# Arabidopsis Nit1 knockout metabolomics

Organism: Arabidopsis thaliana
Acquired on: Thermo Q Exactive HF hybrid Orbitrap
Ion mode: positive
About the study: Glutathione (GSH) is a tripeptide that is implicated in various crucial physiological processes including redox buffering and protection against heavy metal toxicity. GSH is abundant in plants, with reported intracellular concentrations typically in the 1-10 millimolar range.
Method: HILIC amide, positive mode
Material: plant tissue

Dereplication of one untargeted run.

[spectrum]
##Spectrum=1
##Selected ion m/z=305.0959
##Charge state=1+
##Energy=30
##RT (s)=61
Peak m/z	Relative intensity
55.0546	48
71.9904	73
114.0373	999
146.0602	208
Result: C15H17N2O3S+; most likely C15H16N2O3S as [M+H]+. No structure assigned. Confidence 0.95.
Peaks: 146.0602 C9H8NO+ | 114.0373 C5H8NS+ | 71.9904 C2H2NS+ | 55.0546 C4H7+
Chance of each structure for C15H16N2O3S [M+H]+: 0.15 O=C(Cc1c[nH]c2ccc(O)cc12)OCCCCN=C=S (in silico) | 0.85 something else

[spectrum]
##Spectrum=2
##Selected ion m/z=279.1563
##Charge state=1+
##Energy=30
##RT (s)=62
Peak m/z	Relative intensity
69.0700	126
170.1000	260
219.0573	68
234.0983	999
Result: Formula only (level 4): C12H26N2OS2, [M+H]+.
Peaks: 234.0983 C10H20NOS2+ | 170.1000 C9H16NS+ | 69.0700 C5H9+

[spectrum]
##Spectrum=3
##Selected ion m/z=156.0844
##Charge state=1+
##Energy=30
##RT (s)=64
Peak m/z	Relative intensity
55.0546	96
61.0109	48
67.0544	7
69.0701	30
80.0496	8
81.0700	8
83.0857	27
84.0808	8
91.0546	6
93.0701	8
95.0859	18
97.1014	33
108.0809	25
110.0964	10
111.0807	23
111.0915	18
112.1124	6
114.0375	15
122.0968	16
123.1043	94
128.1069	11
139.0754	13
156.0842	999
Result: Ion formula C8H14NS+; adduct and structure open. Class: Isothiocyanates. Possibly formed in the source. Confidence 0.98.
Peaks: 156.0842 C8H14NS+ (precursor) | 122.0968 C8H12N+ | 114.0375 C5H8NS+ | 112.1124 C7H14N+ | 110.0964 C7H12N+ | 108.0809 C7H10N+ | 97.1014 C7H13+ | 95.0859 C7H11+ | 93.0701 C7H9+ | 91.0546 C7H7+ | 84.0808 C5H10N+ | 83.0857 C6H11+ | 81.0700 C6H9+ | 80.0496 C5H6N+ | 69.0701 C5H9+ | 67.0544 C5H7+ | 61.0109 C2H5S+ | 55.0546 C4H7+

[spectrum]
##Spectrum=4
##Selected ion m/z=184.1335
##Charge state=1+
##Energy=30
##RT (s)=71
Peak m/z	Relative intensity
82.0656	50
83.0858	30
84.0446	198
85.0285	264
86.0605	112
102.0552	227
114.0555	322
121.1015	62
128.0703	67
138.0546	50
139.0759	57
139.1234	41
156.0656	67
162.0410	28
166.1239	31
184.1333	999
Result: Ion formula C10H18NO2+; adduct and structure open. Confidence 0.94.
Peaks: 184.1333 C10H18NO2+ (precursor) | 139.0759 C8H11O2+ | 128.0703 C6H10NO2+ | 121.1015 C9H13+ | 114.0555 C5H8NO2+ | 102.0552 C4H8NO2+ | 86.0605 C4H8NO+ | 85.0285 C4H5O2+ | 84.0446 C4H6NO+ | 83.0858 C6H11+ | 82.0656 C5H8N+

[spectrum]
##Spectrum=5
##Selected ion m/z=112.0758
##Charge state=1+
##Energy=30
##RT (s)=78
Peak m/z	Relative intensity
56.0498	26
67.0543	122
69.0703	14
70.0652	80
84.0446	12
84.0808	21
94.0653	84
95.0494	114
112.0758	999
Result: Ion formula C6H10NO+; adduct and structure open. Confidence 1.00.
Peaks: 112.0758 C6H10NO+ (precursor) | 95.0494 C6H7O+ | 94.0653 C6H8N+ | 84.0808 C5H10N+ | 84.0446 C4H6NO+ | 70.0652 C4H8N+ | 69.0703 C5H9+ | 67.0543 C5H7+ | 56.0498 C3H6N+

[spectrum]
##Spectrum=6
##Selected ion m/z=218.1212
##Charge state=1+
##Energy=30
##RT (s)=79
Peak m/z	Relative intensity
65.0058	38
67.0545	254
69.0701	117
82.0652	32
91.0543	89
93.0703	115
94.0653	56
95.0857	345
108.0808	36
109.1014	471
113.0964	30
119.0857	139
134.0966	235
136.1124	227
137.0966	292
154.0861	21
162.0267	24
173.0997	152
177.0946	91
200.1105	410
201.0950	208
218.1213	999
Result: Ion formula C10H20NO2S+; adduct and structure open. Confidence 0.97.
Peaks: 218.1213 C10H20NO2S+ (precursor) | 201.0950 C10H17O2S+ | 200.1105 C10H18NOS+ | 177.0946 C8H17O2S+ | 173.0997 C9H17OS+ | 154.0861 C8H12NO2+ | 137.0966 C9H13O+ | 136.1124 C9H14N+ | 134.0966 C9H12N+ | 119.0857 C9H11+ | 113.0964 C7H13O+ | 109.1014 C8H13+ | 108.0808 C7H10N+ | 95.0857 C7H11+ | 94.0653 C6H8N+ | 93.0703 C7H9+ | 91.0543 C7H7+ | 82.0652 C5H8N+ | 69.0701 C5H9+ | 67.0545 C5H7+ | 65.0058 CH5OS+

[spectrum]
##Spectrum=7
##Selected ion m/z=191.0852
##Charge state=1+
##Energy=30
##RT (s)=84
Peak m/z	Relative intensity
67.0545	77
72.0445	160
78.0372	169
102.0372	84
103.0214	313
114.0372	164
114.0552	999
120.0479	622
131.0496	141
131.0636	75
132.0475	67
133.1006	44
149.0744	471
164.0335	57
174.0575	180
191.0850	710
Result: Ion formula C7H15N2O2S+; adduct and structure open. Class: Carboxylic acids and derivatives. Confidence 1.00.
Peaks: 191.0850 C7H15N2O2S+ (precursor) | 149.0744 C5H13N2OS+ | 132.0475 C5H10NOS+ | 131.0636 C5H11N2S+ | 120.0479 C4H10NOS+ | 114.0552 C5H8NO2+ | 114.0372 C5H8NS+ | 103.0214 C4H7OS+ | 102.0372 C4H8NS+ | 78.0372 C2H8NS+ | 72.0445 C3H6NO+ | 67.0545 C5H7+

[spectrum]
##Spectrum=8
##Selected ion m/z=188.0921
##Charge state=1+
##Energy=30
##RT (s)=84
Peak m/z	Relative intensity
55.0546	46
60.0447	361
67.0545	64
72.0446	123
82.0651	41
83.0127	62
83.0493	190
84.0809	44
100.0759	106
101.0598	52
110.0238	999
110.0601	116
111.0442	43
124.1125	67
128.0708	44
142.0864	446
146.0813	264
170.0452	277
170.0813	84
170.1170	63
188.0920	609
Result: Ion formula C8H14NO4+; adduct and structure open. Confidence 0.98.
Peaks: 188.0920 C8H14NO4+ (precursor) | 170.0813 C8H12NO3+ | 146.0813 C6H12NO3+ | 142.0864 C7H12NO2+ | 128.0708 C6H10NO2+ | 111.0442 C6H7O2+ | 110.0601 C6H8NO+ | 110.0238 C5H4NO2+ | 101.0598 C5H9O2+ | 100.0759 C5H10NO+ | 84.0809 C5H10N+ | 83.0493 C5H7O+ | 83.0127 C4H3O2+ | 82.0651 C5H8N+ | 72.0446 C3H6NO+ | 67.0545 C5H7+ | 60.0447 C2H6NO+ | 55.0546 C4H7+

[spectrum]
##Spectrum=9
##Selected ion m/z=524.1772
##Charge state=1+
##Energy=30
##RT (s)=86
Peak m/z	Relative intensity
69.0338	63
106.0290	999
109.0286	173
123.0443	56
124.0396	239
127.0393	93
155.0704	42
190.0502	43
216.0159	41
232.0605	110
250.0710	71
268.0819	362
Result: Ion formula C24H30NO12+; adduct and structure open. Class: Organooxygen compounds. Confidence 0.99.
Peaks: 268.0819 C12H14NO6+ | 250.0710 C12H12NO5+ | 232.0605 C12H10NO4+ | 190.0502 C10H8NO3+ | 155.0704 C8H11O3+ | 127.0393 C6H7O3+ | 124.0396 C6H6NO2+ | 123.0443 C7H7O2+ | 109.0286 C6H5O2+ | 106.0290 C6H4NO+ | 69.0338 C4H5O+

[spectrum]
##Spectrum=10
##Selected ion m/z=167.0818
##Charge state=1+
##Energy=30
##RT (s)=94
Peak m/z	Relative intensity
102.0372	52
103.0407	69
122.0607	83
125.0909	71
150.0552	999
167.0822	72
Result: C8H11N2O2+; most likely C8H10N2O2 as [M+H]+. No structure assigned. Confidence 0.95.
Peaks: 167.0822 C8H11N2O2+ (precursor) | 150.0552 C8H8NO2+ | 122.0607 C7H8NO+

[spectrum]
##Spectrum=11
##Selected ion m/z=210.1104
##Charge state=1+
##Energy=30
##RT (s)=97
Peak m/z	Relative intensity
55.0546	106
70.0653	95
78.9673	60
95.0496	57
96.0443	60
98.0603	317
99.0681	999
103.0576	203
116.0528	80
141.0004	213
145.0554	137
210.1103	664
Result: Ion formula C9H17NNaO3+; adduct and structure open. Another ion of the same compound would help confirm this. Confidence 0.98.
Peaks: 210.1103 C9H17NNaO3+ (precursor) | 98.0603 C5H8NO+ | 96.0443 C5H6NO+ | 95.0496 C6H7O+ | 70.0653 C4H8N+ | 55.0546 C4H7+

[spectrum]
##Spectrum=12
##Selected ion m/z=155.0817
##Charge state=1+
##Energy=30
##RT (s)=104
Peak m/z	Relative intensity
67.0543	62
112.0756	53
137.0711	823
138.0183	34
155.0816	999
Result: C7H11N2O2+; most likely C7H10N2O2 as [M+H]+. No structure assigned. Confidence 0.86.
Peaks: 155.0816 C7H11N2O2+ (precursor) | 137.0711 C7H9N2O+ | 112.0756 C6H10NO+ | 67.0543 C5H7+

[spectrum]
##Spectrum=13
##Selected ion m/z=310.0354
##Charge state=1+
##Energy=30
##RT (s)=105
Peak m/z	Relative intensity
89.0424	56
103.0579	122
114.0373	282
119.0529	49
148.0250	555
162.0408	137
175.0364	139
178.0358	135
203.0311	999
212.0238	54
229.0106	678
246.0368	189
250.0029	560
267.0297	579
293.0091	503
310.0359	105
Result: C9H16N3O3S3+; most likely C9H15N3O3S3 as [M+H]+. No structure assigned. Confidence 0.91.
Peaks: 310.0359 C9H16N3O3S3+ (precursor) | 293.0091 C9H13N2O3S3+ | 267.0297 C8H15N2O2S3+ | 250.0029 C8H12NO2S3+ | 246.0368 C8H12N3O2S2+ | 229.0106 C8H9N2O2S2+ | 212.0238 C6H14NOS3+ | 203.0311 C7H11N2OS2+ | 178.0358 C6H12NOS2+ | 175.0364 C6H11N2S2+ | 162.0408 C6H12NS2+ | 148.0250 C5H10NS2+ | 119.0529 C5H11OS+ | 114.0373 C5H8NS+ | 103.0579 C5H11S+ | 89.0424 C4H9S+

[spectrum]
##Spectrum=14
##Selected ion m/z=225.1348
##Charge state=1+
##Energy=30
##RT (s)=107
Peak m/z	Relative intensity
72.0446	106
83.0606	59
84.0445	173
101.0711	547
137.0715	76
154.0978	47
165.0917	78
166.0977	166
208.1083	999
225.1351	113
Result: C10H17N4O2+; most likely C10H16N4O2 as [M+H]+. No structure assigned. Confidence 0.88.
Peaks: 225.1351 C10H17N4O2+ (precursor) | 208.1083 C10H14N3O2+ | 166.0977 C8H12N3O+ | 154.0978 C7H12N3O+ | 137.0715 C7H9N2O+ | 101.0711 C4H9N2O+ | 84.0445 C4H6NO+ | 83.0606 C4H7N2+ | 72.0446 C3H6NO+

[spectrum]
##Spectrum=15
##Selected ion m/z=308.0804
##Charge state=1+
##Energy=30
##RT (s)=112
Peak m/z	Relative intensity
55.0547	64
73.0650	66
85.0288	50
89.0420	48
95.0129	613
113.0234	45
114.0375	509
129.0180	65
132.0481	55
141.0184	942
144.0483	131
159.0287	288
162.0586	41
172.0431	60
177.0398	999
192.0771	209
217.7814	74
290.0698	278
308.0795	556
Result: Best ion formula, uncertain: C11H18NO7S+. Confidence 0.51.
Peaks: 308.0795 C11H18NO7S+ (precursor) | 290.0698 C11H16NO6S+ | 177.0398 C6H9O6+ | 172.0431 C7H10NO2S+ | 162.0586 C6H12NO2S+ | 159.0287 C6H7O5+ | 144.0483 C6H10NOS+ | 141.0184 C6H5O4+ | 132.0481 C5H10NOS+ | 129.0180 C5H5O4+ | 114.0375 C5H8NS+ | 113.0234 C5H5O3+ | 95.0129 C5H3O2+ | 89.0420 C4H9S+ | 85.0288 C4H5O2+ | 73.0650 C4H9O+ | 55.0547 C4H7+

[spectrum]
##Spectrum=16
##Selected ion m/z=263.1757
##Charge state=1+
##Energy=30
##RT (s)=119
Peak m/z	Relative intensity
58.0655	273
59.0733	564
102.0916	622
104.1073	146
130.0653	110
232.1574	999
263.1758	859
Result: C15H23N2O2+; most likely C15H23N2O2 as [M]+. No structure assigned. Class: Indoles and derivatives. Confidence 0.76.
Peaks: 263.1758 C15H23N2O2+ (precursor) | 232.1574 C14H20N2O+• | 130.0653 C9H8N+ | 104.1073 C5H14NO+ | 102.0916 C5H12NO+ | 58.0655 C3H8N+
Chance of each structure for C15H23N2O2 [M]+: 0.15 COn1cc(CC(O)C[N+](C)(C)C)c2ccccc21 (in silico) | 0.04 COn1cc(COCC[N+](C)(C)C)c2ccccc21 (in silico) | 0.81 something else

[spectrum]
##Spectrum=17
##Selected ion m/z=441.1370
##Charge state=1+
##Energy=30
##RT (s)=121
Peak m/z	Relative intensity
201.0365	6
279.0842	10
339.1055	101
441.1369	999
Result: C18H26NaO11+; most likely C18H26O11 as [M+Na]+. No structure assigned. Confidence 0.96.
Peaks: 441.1369 C18H26NaO11+ (precursor) | 339.1055 C14H20NaO8+ | 279.0842 C12H16NaO6+ | 201.0365 C6H10NaO6+

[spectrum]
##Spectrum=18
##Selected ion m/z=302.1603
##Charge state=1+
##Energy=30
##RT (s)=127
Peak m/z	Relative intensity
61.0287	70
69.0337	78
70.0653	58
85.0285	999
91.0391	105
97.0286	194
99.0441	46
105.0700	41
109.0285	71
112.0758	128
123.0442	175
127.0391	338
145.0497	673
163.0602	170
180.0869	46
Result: Ion formula C14H24NO6+; adduct and structure open. Class: Organooxygen compounds. Confidence 1.00.
Peaks: 180.0869 C6H14NO5+ | 163.0602 C6H11O5+ | 145.0497 C6H9O4+ | 127.0391 C6H7O3+ | 123.0442 C7H7O2+ | 109.0285 C6H5O2+ | 105.0700 C8H9+ | 99.0441 C5H7O2+ | 97.0286 C5H5O2+ | 91.0391 C3H7O3+ | 85.0285 C4H5O2+ | 69.0337 C4H5O+ | 61.0287 C2H5O2+
